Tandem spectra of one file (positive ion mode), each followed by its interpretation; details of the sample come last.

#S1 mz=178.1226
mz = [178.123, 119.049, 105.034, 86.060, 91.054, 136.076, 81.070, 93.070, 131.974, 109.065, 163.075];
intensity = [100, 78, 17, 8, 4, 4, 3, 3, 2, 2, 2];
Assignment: Ion formula C11H16NO+; adduct and structure open. Class: Benzene and substituted derivatives. Retention time: 7.0 min.
Peaks:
178.123 C11H16NO+ (precursor)
136.076 C8H10NO+ (C3H6 lost)
119.049 C8H7O+ (C3H9N lost)
105.034 C7H5O+ (C4H11N lost)
91.054 C7H7+ (C4H9NO lost)
86.060 C4H8NO+ (C7H8 lost)
81.070 C6H9+ (C5H7NO lost)

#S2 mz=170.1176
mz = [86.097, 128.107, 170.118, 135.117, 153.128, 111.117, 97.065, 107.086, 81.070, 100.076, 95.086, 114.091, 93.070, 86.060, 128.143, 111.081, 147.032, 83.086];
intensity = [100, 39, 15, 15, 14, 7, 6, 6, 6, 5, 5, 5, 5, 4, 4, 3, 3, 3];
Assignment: Ion formula C9H16NO2+; adduct and structure open. Possibly formed in the source. Retention time: 7.1 min.
Peaks:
170.118 C9H16NO2+ (precursor)
128.107 C7H14NO+ (C2H2O lost)
114.091 C6H12NO+ (C3H4O lost)
111.117 C8H15+ (CHNO2 lost)
107.086 C8H11+ (CH5NO2 lost)
100.076 C5H10NO+ (C4H6O lost)
97.065 C6H9O+ (C3H7NO lost)
95.086 C7H11+ (C2H5NO2 lost)
93.070 C7H9+ (C2H7NO2 lost)
86.097 C5H12N+ (C4H4O2 lost)
86.060 C4H8NO+ (C5H8O lost)
81.070 C6H9+ (C3H7NO2 lost)

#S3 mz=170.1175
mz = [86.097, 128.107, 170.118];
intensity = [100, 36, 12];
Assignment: Ion formula C9H16NO2+; adduct and structure open. Possibly formed in the source. Retention time: 7.0 min.
Peaks:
170.118 C9H16NO2+ (precursor)
128.107 C7H14NO+ (C2H2O lost)
86.097 C5H12N+ (C4H4O2 lost)

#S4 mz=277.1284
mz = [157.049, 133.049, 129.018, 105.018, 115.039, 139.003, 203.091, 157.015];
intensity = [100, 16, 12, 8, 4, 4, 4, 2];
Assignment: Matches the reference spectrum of Triethyl citrate. Formula C12H20O7, ion [M+H]+, structure CCOC(=O)CC(O)(CC(=O)OCC)C(=O)OCC. Retention time: 7.0 min.
Peaks:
203.091 C9H15O5+ (C3H6O2 lost)
157.049 C7H9O4+ (C5H12O3 lost)
133.049 C5H9O4+ (C7H12O3 lost)
129.018 C5H5O4+ (C7H16O3 lost)
115.039 C5H7O3+ (C7H14O4 lost)
105.018 C3H5O4+ (C9H16O3 lost)

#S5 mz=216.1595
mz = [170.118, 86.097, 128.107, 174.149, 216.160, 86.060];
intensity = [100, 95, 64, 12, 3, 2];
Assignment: [M+H]+ of C11H21NO3: Ethyl 3-(N-butylacetamido)propionate, CCCCN(CCC(=O)OCC)C(C)=O. Retention time: 7.0 min.
Chance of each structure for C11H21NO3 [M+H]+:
Ethyl 3-(N-butylacetamido)propionate, CCCCN(CCC(=O)OCC)C(C)=O 0.96
none of these 0.04
Peaks:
216.160 C11H22NO3+ (precursor)
174.149 C9H20NO2+ (C2H2O lost)
170.118 C9H16NO2+ (C2H6O lost)
128.107 C7H14NO+ (piece *CN(CCCC)C(C)=O)
86.097 C5H12N+ (C6H10O3 lost)

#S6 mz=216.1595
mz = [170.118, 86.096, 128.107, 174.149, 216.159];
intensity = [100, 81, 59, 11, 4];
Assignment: [M+H]+ of C11H21NO3: Ethyl 3-(N-butylacetamido)propionate, CCCCN(CCC(=O)OCC)C(C)=O. Retention time: 7.1 min.
Chance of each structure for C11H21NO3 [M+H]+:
Ethyl 3-(N-butylacetamido)propionate, CCCCN(CCC(=O)OCC)C(C)=O 0.96
none of these 0.04
Peaks:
216.159 C11H22NO3+ (precursor)
174.149 C9H20NO2+ (C2H2O lost)
170.118 C9H16NO2+ (C2H6O lost)
128.107 C7H14NO+ (piece *CN(CCCC)C(C)=O)
86.096 C5H12N+ (C6H10O3 lost)

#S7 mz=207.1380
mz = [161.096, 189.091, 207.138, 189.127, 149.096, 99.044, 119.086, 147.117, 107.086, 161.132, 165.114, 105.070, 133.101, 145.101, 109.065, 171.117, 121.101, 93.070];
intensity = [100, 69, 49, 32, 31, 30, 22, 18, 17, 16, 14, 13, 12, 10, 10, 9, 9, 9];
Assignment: Ion formula C13H19O2+; adduct and structure open. Retention time: 7.1 min.
Peaks:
207.138 C13H19O2+ (precursor)
189.127 C13H17O+ (H2O lost)
171.117 C13H15+ (2 H2O lost)
161.132 C12H17+ (CH2O2 lost)
161.096 C11H13O+ (C2H6O lost)
149.096 C10H13O+ (C3H6O lost)
147.117 C11H15+ (C2H4O2 lost)
145.101 C11H13+ (C2H6O2 lost)
133.101 C10H13+ (C3H6O2 lost)
121.101 C9H13+ (C4H6O2 lost)
119.086 C9H11+ (C4H8O2 lost)
109.065 C7H9O+ (C6H10O lost)
107.086 C8H11+ (C5H8O2 lost)
105.070 C8H9+ (C5H10O2 lost)
99.044 C5H7O2+ (C8H12 lost)
93.070 C7H9+ (C6H10O2 lost)

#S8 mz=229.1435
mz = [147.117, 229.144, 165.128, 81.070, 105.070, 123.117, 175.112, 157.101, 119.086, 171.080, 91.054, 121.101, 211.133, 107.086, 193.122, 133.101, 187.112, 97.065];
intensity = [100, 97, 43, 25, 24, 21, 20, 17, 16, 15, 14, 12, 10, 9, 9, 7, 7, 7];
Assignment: C12H20O4, [M+H]+: FA 12:2;O2 or an isomer (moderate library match). The places of the oxygens and of any double bond are not determined. Retention time: 7.0 min.
Peaks:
229.144 C12H21O4+ (precursor)
193.122 C12H17O2+ (2 H2O lost)
175.112 C12H15O+ (3 H2O lost)
165.128 C11H17O+ (CH2O2 + H2O lost)
157.101 C12H13+ (H8O4 lost)
147.117 C11H15+ (CH6O4 lost)
133.101 C10H13+ (C2H8O4 lost)
123.117 C9H15+ (C3H6O4 lost)
121.101 C9H13+ (C3H8O4 lost)
119.086 C9H11+ (C3H10O4 lost)
107.086 C8H11+ (C4H10O4 lost)
105.070 C8H9+ (C4H12O4 lost)
97.065 C6H9O+ (C6H12O3 lost)
91.054 C7H7+ (C5H14O4 lost)
81.070 C6H9+ (C6H12O4 lost)

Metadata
Source given for the study: environmental samples
Mass spectrometer: Q Exactive
Study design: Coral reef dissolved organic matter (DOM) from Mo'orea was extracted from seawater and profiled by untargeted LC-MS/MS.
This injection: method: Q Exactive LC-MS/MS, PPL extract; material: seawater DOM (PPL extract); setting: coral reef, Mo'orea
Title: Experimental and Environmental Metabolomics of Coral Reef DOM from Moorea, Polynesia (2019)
